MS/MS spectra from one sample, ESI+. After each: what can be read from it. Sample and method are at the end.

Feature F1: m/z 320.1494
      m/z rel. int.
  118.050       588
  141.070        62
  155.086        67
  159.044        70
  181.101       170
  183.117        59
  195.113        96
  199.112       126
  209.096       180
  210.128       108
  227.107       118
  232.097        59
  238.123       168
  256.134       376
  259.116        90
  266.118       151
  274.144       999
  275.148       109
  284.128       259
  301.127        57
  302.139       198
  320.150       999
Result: C17H22NO5+; most likely C17H21NO5 as [M+H]+. No structure assigned. Observed at 3.1 min.
Fragment ions: 118.050 C4H8NO3+; 141.070 C11H9+; 155.086 C12H11+; 159.044 C10H7O2+; 181.101 C14H13+; 183.117 C14H15+; 199.112 C14H15O+; 209.096 C15H13O+; 210.128 C15H16N+; 227.107 C15H15O2+ (loss of C2H7NO3); 232.097 C13H14NO3+ (loss of C4H8O2); 238.123 C16H16NO+ (loss of CH6O4); 256.134 C16H18NO2+ (loss of CH2O2 + H2O); 266.118 C17H16NO2+ (loss of 3 H2O); 274.144 C16H20NO3+ (loss of CH2O2); 284.128 C17H18NO3+ (loss of 2 H2O); 302.139 C17H20NO4+ (loss of H2O); 320.150 precursor

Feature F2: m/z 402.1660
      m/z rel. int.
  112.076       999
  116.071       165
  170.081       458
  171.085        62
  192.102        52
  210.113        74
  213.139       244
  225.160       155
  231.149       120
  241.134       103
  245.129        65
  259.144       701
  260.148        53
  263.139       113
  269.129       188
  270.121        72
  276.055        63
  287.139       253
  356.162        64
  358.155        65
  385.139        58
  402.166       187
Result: Tentative composition C20H24N3O6+. Observed at 2.8 min.
Fragment ions: 112.076 C6H10NO+; 116.071 C5H10NO2+; 170.081 C8H12NO3+; 192.102 C11H14NO2+; 210.113 C11H16NO3+; 213.139 C14H17N2+; 231.149 C14H19N2O+; 241.134 C15H17N2O+; 245.129 C14H17N2O2+; 259.144 C15H19N2O2+; 263.139 C14H19N2O3+; 269.129 C16H17N2O2+; 287.139 C16H19N2O3+; 385.139 C20H21N2O6+ (loss of NH3); 402.166 precursor

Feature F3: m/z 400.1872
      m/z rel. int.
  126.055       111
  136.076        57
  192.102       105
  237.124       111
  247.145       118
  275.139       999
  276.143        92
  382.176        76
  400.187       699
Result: Composition C21H26N3O5+; not identified further. Observed at 2.8 min.
Fragment ions: 136.076 C8H10NO+; 192.102 C11H14NO2+; 237.124 C12H17N2O3+; 247.145 C14H19N2O2+; 275.139 C15H19N2O3+; 382.176 C21H24N3O4+ (loss of H2O); 400.187 precursor

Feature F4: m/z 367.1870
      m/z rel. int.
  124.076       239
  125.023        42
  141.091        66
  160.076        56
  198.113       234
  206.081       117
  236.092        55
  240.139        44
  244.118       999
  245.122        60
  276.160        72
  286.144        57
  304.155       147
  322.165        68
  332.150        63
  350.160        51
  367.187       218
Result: Tentative composition C18H27N2O6+. Observed at 3.0 min.
Fragment ions: 124.076 C7H10NO+; 125.023 C6H5O3+; 141.091 C8H13O2+; 160.076 C10H10NO+; 198.113 C10H16NO3+; 206.081 C11H12NO3+; 236.092 C12H14NO4+; 240.139 C16H18NO+; 244.118 C11H18NO5+; 276.160 C16H22NO3+ (loss of C2H5NO3); 286.144 C17H20NO3+ (loss of CH7NO3); 304.155 C17H22NO4+ (loss of CH5NO2); 322.165 C17H24NO5+ (loss of CH3NO); 332.150 C18H22NO5+ (loss of H2O + NH3); 350.160 C18H24NO6+ (loss of NH3); 367.187 precursor

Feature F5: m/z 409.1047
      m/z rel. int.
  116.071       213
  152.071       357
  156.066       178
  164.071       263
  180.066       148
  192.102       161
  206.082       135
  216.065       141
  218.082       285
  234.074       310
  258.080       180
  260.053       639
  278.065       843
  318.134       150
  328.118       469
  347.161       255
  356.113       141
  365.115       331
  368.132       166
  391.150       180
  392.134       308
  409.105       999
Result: C16H22N2NaO7S+; most likely C16H22N2O7S as [M+Na]+. No structure assigned. Another ion of the same compound would help confirm this. Observed at 3.0 min.
Fragment ions: 116.071 C5H10NO2+; 152.071 C8H10NO2+; 156.066 C7H10NO3+; 164.071 C9H10NO2+; 180.066 C9H10NO3+; 192.102 C11H14NO2+; 206.082 C11H12NO3+; 234.074 C10H13NNaO4+; 258.080 C11H16NO4S+; 260.053 C11H11NNaO5+; 278.065 C11H13NNaO6+; 365.115 C15H22N2NaO5S+ (loss of CO2); 409.105 precursor

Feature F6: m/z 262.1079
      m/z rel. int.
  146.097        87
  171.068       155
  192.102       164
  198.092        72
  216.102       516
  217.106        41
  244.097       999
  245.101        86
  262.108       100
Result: C14H16NO4+; most likely C14H15NO4 as [M+H]+. No structure assigned. Observed at 3.0 min.
Fragment ions: 146.097 C10H12N+; 171.068 C11H9NO+•; 192.102 C11H14NO2+ (loss of C3H2O2); 198.092 C13H12NO+ (loss of CH2O2 + H2O); 216.102 C13H14NO2+ (loss of CH2O2); 244.097 C14H14NO3+ (loss of H2O); 262.108 precursor

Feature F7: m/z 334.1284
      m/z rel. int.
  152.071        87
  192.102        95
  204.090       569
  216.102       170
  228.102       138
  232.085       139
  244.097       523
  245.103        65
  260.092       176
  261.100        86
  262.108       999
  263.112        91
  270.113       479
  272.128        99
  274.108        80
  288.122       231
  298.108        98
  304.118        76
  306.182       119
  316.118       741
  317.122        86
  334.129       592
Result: C17H20NO6+; most likely C17H19NO6 as [M+H]+. No structure assigned. Observed at 2.8 min.
Chance of each structure for C17H19NO6 [M+H]+: CC1=CC2Oc3c(cc(O)cc3NC(=O)C(CO)C1=O)CCC2O (in silico): 0.07; O=C1CC23C=CC(CC24C2=C(CCN14)COC1(C2)OCCO1)OO3: 0.04; CC1=CC2Oc3c(cc(O)cc3NC(=O)C(C)C1=O)CC(O)C2O (in silico): 0.03; not listed: 0.86
Fragment ions: 152.071 C8H10NO2+; 192.102 C11H14NO2+; 216.102 C13H14NO2+; 228.102 C14H14NO2+; 244.097 C14H14NO3+ (loss of C3H6O3); 260.092 C14H14NO4+ (loss of C3H6O2); 262.108 C14H16NO4+ (loss of C3H4O2); 270.113 C16H16NO3+ (loss of CH2O2 + H2O); 272.128 C16H18NO3+ (loss of CH2O3); 274.108 C15H16NO4+ (loss of C2H4O2); 298.108 C17H16NO4+ (loss of 2 H2O); 304.118 C16H18NO5+ (loss of CH2O); 316.118 C17H18NO5+ (loss of H2O); 334.129 precursor

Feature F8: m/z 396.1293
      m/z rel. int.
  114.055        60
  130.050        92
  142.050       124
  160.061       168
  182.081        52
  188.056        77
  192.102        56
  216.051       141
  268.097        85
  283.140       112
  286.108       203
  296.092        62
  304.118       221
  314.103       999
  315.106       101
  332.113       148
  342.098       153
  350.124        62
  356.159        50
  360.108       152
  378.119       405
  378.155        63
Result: Composition C18H22NO9+; not identified further. Observed at 2.9 min.
Fragment ions: 114.055 C5H8NO2+; 130.050 C5H8NO3+; 142.050 C6H8NO3+; 160.061 C6H10NO4+; 182.081 C9H12NO3+; 188.056 C7H10NO5+; 192.102 C11H14NO2+; 216.051 C8H10NO6+; 268.097 C16H14NO3+; 286.108 C16H16NO4+; 296.092 C17H14NO4+; 304.118 C16H18NO5+ (loss of C2H4O4); 314.103 C17H16NO5+ (loss of CH6O4); 332.113 C17H18NO6+ (loss of CH2O2 + H2O); 342.098 C18H16NO6+ (loss of 3 H2O); 350.124 C17H20NO7+ (loss of CH2O2); 360.108 C18H18NO7+ (loss of 2 H2O); 378.119 C18H20NO8+ (loss of H2O)

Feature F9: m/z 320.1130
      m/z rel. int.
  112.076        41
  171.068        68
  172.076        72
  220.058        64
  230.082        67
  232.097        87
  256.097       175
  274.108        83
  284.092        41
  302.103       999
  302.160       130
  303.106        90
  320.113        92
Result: C16H18NO6+; most likely C16H17NO6 as [M+H]+. No structure assigned. Observed at 2.9 min.
Fragment ions: 112.076 C6H10NO+; 172.076 C11H10NO+; 230.082 C13H12NO3+ (loss of C3H6O3); 232.097 C13H14NO3+ (loss of C3H4O3); 256.097 C15H14NO3+ (loss of CH2O2 + H2O); 274.108 C15H16NO4+ (loss of CH2O2); 284.092 C16H14NO4+ (loss of 2 H2O); 302.103 C16H16NO5+ (loss of H2O); 320.113 precursor

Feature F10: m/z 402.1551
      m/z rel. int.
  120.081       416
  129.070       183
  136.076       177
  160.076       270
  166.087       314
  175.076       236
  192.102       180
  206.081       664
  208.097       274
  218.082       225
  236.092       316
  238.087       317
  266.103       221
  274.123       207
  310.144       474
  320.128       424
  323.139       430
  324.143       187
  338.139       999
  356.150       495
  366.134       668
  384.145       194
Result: C21H24NO7+; most likely C21H23NO7 as [M+H]+. No structure assigned. Observed at 3.0 min.
Fragment ions: 120.081 C8H10N+; 129.070 C10H9+; 136.076 C8H10NO+; 160.076 C10H10NO+; 166.087 C9H12NO2+; 175.076 C11H11O2+; 192.102 C11H14NO2+; 206.081 C11H12NO3+; 208.097 C11H14NO3+; 218.082 C12H12NO3+; 236.092 C12H14NO4+; 238.087 C15H12NO2+; 266.103 C13H16NO5+; 274.123 C19H16NO+; 310.144 C19H20NO3+ (loss of C2H4O4); 320.128 C20H18NO3+ (loss of CH6O4); 338.139 C20H20NO4+ (loss of CH2O2 + H2O); 356.150 C20H22NO5+ (loss of CH2O2); 366.134 C21H20NO5+ (loss of 2 H2O); 384.145 C21H22NO6+ (loss of H2O)

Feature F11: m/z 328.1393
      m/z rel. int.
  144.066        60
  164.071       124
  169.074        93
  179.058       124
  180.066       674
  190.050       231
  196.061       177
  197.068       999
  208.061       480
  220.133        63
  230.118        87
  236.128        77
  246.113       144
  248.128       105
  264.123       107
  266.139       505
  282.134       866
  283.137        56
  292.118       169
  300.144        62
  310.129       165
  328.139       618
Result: C15H22NO7+; most likely C15H21NO7 as [M+H]+. No structure assigned. Observed at 3.0 min.
Fragment ions: 144.066 C6H10NO3+; 164.071 C9H10NO2+; 179.058 C9H9NO3+•; 180.066 C9H10NO3+; 196.061 C9H10NO4+; 197.068 C9H11NO4+•; 208.061 C10H10NO4+; 220.133 C13H18NO2+; 230.118 C14H16NO2+ (loss of CH6O5); 236.128 C13H18NO3+ (loss of C2H4O4); 246.113 C14H16NO3+ (loss of CH6O4); 248.128 C14H18NO3+ (loss of CH4O4); 264.123 C14H18NO4+ (loss of CH2O2 + H2O); 266.139 C14H20NO4+ (loss of CH2O3); 282.134 C14H20NO5+ (loss of CH2O2); 292.118 C15H18NO5+ (loss of 2 H2O); 300.144 C14H22NO6+ (loss of CO); 310.129 C15H20NO6+ (loss of H2O); 328.139 precursor

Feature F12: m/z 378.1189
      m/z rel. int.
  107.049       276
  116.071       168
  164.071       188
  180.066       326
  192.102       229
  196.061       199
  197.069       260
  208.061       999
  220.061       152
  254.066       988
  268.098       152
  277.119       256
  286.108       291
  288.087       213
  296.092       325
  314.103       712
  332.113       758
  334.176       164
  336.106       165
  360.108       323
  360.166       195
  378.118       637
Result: Composition C18H20NO8+; not identified further. Observed at 2.9 min.
Fragment ions: 107.049 C7H7O+; 116.071 C5H10NO2+; 164.071 C9H10NO2+; 180.066 C9H10NO3+; 192.102 C11H14NO2+; 196.061 C9H10NO4+; 197.069 C9H11NO4+•; 208.061 C10H10NO4+; 220.061 C11H10NO4+; 254.066 C11H12NO6+; 268.098 C16H14NO3+; 286.108 C16H16NO4+ (loss of C2H4O4); 288.087 C15H14NO5+ (loss of C3H6O3); 296.092 C17H14NO4+ (loss of CH6O4); 314.103 C17H16NO5+ (loss of CH2O2 + H2O); 332.113 C17H18NO6+ (loss of CH2O2); 360.108 C18H18NO7+ (loss of H2O); 378.118 precursor

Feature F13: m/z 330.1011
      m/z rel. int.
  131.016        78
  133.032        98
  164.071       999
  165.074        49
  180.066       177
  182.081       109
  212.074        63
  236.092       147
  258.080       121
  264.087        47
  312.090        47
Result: C14H20NO6S+; most likely C14H19NO6S as [M+H]+. No structure assigned. Observed at 2.9 min.
Fragment ions: 131.016 C5H7O2S+; 133.032 C5H9O2S+; 164.071 C9H10NO2+; 180.066 C9H10NO3+; 182.081 C9H12NO3+; 212.074 C10H14NO2S+; 236.092 C12H14NO4+ (loss of C2H6O2S); 258.080 C11H16NO4S+ (loss of C3H4O2); 264.087 C13H14NO5+ (loss of CH6OS); 312.090 C14H18NO5S+ (loss of H2O)

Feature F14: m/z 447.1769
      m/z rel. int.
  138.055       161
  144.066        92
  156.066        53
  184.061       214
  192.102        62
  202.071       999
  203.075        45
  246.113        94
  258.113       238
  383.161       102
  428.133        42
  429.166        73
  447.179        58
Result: C22H27N2O8+ fits the precursor and fragments; [M+H]+ of C22H26N2O8. Structure not assigned. Observed at 3.0 min.
Fragment ions: 138.055 C7H8NO2+; 144.066 C6H10NO3+; 156.066 C7H10NO3+; 184.061 C8H10NO4+; 192.102 C11H14NO2+; 202.071 C8H12NO5+; 246.113 C14H16NO3+; 258.113 C15H16NO3+; 383.161 C21H23N2O5+ (loss of CH2O2 + H2O); 429.166 C22H25N2O7+ (loss of H2O); 447.179 precursor

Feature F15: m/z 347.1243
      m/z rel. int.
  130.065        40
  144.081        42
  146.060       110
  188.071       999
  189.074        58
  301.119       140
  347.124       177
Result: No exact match. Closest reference: a known compound, O=C(O)CCCC(NC(Cc1c[nH]c2ccccc12)C(=O)O)C(=O)O ([M+H]+ 349.1394), shifted by -2.0157 (-H2). That gives C17H18N2O6 ([M+H]+). Reads as two fewer hydrogens (one more ring or double bond). The formula is firmer than the structure. Observed at 2.9 min.
Fragment ions: 130.065 C9H8N+; 144.081 C10H10N+; 146.060 C9H8NO+; 188.071 C11H10NO2+; 301.119 C16H17N2O4+ (loss of CH2O2); 347.124 precursor

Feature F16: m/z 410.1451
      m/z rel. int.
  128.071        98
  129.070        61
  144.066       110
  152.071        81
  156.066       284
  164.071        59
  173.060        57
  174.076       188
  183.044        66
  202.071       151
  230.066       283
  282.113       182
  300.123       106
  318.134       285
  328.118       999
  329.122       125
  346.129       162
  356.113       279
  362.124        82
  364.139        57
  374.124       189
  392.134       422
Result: C19H24NO9+; most likely C19H23NO9 as [M+H]+. No structure assigned. Observed at 3.0 min.
Fragment ions: 128.071 C6H10NO2+; 129.070 C10H9+; 144.066 C6H10NO3+; 152.071 C8H10NO2+; 156.066 C7H10NO3+; 164.071 C9H10NO2+; 173.060 C11H9O2+; 174.076 C7H12NO4+; 183.044 C12H7O2+; 202.071 C8H12NO5+; 230.066 C9H12NO6+; 282.113 C17H16NO3+; 300.123 C17H18NO4+; 318.134 C17H20NO5+ (loss of C2H4O4); 328.118 C18H18NO5+ (loss of CH6O4); 346.129 C18H20NO6+ (loss of CH2O2 + H2O); 356.113 C19H18NO6+ (loss of 3 H2O); 362.124 C18H20NO7+ (loss of CH4O2); 364.139 C18H22NO7+ (loss of CH2O2); 374.124 C19H20NO7+ (loss of 2 H2O); 392.134 C19H22NO8+ (loss of H2O)

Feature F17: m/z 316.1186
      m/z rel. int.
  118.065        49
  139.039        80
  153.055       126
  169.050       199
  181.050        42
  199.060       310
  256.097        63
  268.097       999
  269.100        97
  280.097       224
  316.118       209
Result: Tentative composition C17H18NO5+. Observed at 3.1 min.
Fragment ions: 118.065 C8H8N+; 139.039 C7H7O3+; 153.055 C8H9O3+; 169.050 C8H9O4+; 181.050 C9H9O4+; 199.060 C9H11O5+; 256.097 C15H14NO3+ (loss of C2H4O2); 268.097 C16H14NO3+ (loss of CH4O2); 280.097 C17H14NO3+ (loss of 2 H2O); 316.118 precursor

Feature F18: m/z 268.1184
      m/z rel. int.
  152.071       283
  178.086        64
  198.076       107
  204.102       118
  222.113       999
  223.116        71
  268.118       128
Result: C13H18NO5+; most likely C13H17NO5 as [M+H]+. No structure assigned. Observed at 2.9 min.
Fragment ions: 152.071 C8H10NO2+; 178.086 C10H12NO2+ (loss of C3H6O3); 198.076 C9H12NO4+ (loss of C4H6O); 204.102 C12H14NO2+ (loss of CH2O2 + H2O); 222.113 C12H16NO3+ (loss of CH2O2); 268.118 precursor

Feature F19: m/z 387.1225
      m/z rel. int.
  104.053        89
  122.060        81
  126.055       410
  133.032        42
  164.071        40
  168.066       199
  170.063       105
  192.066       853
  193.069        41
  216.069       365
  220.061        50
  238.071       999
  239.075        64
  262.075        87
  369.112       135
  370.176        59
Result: C16H23N2O7S+; most likely C16H22N2O7S as [M+H]+. No structure assigned. Observed at 3.0 min.
Fragment ions: 104.053 C4H10NS+; 122.060 C7H8NO+; 133.032 C5H9O2S+; 164.071 C9H10NO2+; 168.066 C8H10NO3+; 170.063 C8H12NOS+; 192.066 C10H10NO3+; 216.069 C9H14NO3S+; 220.061 C11H10NO4+; 238.071 C11H12NO5+; 262.075 C10H16NO5S+; 369.112 C16H21N2O6S+ (loss of H2O)

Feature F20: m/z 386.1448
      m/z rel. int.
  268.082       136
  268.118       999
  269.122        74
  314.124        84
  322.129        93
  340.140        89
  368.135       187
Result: Tentative composition C17H24NO9+. Observed at 2.8 min.
Fragment ions: 268.082 C12H14NO6+; 268.118 C13H18NO5+; 314.124 C14H20NO7+ (loss of C3H4O2); 322.129 C16H20NO6+ (loss of CH2O2 + H2O); 340.140 C16H22NO7+ (loss of CH2O2); 368.135 C17H22NO8+ (loss of H2O)

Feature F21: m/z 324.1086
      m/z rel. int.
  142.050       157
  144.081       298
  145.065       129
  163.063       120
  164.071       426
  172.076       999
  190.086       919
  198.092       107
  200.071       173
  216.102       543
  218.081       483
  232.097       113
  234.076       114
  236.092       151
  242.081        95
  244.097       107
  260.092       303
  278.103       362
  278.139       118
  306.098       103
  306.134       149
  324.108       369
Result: C15H18NO7+; most likely C15H17NO7 as [M+H]+. No structure assigned. Class: Carboxylic acids and derivatives. Observed at 2.9 min.
Fragment ions: 142.050 C6H8NO3+; 144.081 C10H10N+; 145.065 C10H9O+; 163.063 C9H9NO2+•; 164.071 C9H10NO2+; 172.076 C11H10NO+; 190.086 C11H12NO2+; 198.092 C13H12NO+; 200.071 C12H10NO2+; 216.102 C13H14NO2+; 218.081 C12H12NO3+; 232.097 C13H14NO3+ (loss of C2H4O4); 234.076 C12H12NO4+ (loss of C3H6O3); 236.092 C12H14NO4+ (loss of C3H4O3); 242.081 C14H12NO3+ (loss of CH6O4); 244.097 C14H14NO3+ (loss of CH4O4); 260.092 C14H14NO4+ (loss of CH2O2 + H2O); 278.103 C14H16NO5+ (loss of CH2O2); 306.098 C15H16NO6+ (loss of H2O); 324.108 precursor

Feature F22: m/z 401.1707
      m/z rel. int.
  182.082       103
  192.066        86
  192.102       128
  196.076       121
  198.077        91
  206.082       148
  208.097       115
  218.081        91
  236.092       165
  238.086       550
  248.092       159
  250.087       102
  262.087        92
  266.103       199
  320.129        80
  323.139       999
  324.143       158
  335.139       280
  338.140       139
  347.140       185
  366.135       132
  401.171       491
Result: C21H25N2O6+; most likely C21H24N2O6 as [M+H]+. No structure assigned. Observed at 3.1 min.
Fragment ions: 182.082 C9H12NO3+; 192.066 C10H10NO3+; 192.102 C11H14NO2+; 196.076 C13H10NO+; 198.077 C9H12NO4+; 206.082 C11H12NO3+; 208.097 C11H14NO3+; 218.081 C12H12NO3+; 236.092 C12H14NO4+; 238.086 C15H12NO2+; 248.092 C13H14NO4+; 250.087 C16H12NO2+; 266.103 C13H16NO5+; 320.129 C20H18NO3+ (loss of CH7NO3); 323.139 C19H19N2O3+ (loss of C2H6O3); 335.139 C20H19N2O3+ (loss of CH6O3); 338.140 C20H20NO4+ (loss of CH5NO2); 347.140 C21H19N2O3+ (loss of 3 H2O); 366.135 C21H20NO5+ (loss of H2O + NH3); 401.171 precursor

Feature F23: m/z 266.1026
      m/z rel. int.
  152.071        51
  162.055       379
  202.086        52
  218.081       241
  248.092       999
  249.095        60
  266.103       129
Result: C13H16NO5+; most likely C13H15NO5 as [M+H]+. No structure assigned. Observed at 2.8 min.
Chance of each structure for C13H15NO5 [M+H]+: CC12C=CC3(O1)C(C(=O)N1CCCOC13)C2C(=O)O: 0.17; CCC1(O)c2cc3n(c(=O)c2COC1O)CCC3=O: 0.07; not listed: 0.76
Fragment ions: 152.071 C8H10NO2+; 162.055 C9H8NO2+; 202.086 C12H12NO2+ (loss of CH2O2 + H2O); 218.081 C12H12NO3+ (loss of CH4O2); 248.092 C13H14NO4+ (loss of H2O); 266.103 precursor

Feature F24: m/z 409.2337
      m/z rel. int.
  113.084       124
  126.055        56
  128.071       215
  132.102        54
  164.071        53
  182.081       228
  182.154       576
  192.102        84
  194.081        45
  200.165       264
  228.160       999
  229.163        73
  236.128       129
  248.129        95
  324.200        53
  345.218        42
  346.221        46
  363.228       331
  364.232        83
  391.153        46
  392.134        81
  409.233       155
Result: C21H33N2O6+; most likely C21H32N2O6 as [M+H]+. No structure assigned. Observed at 2.9 min.
Fragment ions: 128.071 C6H10NO2+; 132.102 C6H14NO2+; 164.071 C9H10NO2+; 182.081 C9H12NO3+; 182.154 C11H20NO+; 192.102 C11H14NO2+; 194.081 C10H12NO3+; 200.165 C11H22NO2+; 228.160 C12H22NO3+; 236.128 C13H18NO3+; 248.129 C14H18NO3+; 345.218 C20H29N2O3+ (loss of CH2O2 + H2O); 363.228 C20H31N2O4+ (loss of CH2O2); 409.233 precursor

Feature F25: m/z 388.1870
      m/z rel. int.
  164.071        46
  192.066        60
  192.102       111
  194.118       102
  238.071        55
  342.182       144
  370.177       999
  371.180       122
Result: C20H26N3O5+; most likely C20H25N3O5 as [M+H]+. No structure assigned. Observed at 3.1 min.
Fragment ions: 164.071 C9H10NO2+; 192.066 C10H10NO3+; 192.102 C11H14NO2+; 194.118 C11H16NO2+; 238.071 C11H12NO5+; 342.182 C19H24N3O3+ (loss of CH2O2); 370.177 C20H24N3O4+ (loss of H2O)

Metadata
Organism: Herbiconiux sp. YR403
Acquired on: Q Exactive
Method: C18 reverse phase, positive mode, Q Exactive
Strain: Herbiconiux sp. YR403
Material: culture supernatant
Extract: methanol-water (1:1)
Medium: R2A
Study: Populus trees 153 microbial isolates
Keywords: Populus tree, Plant-microbiome
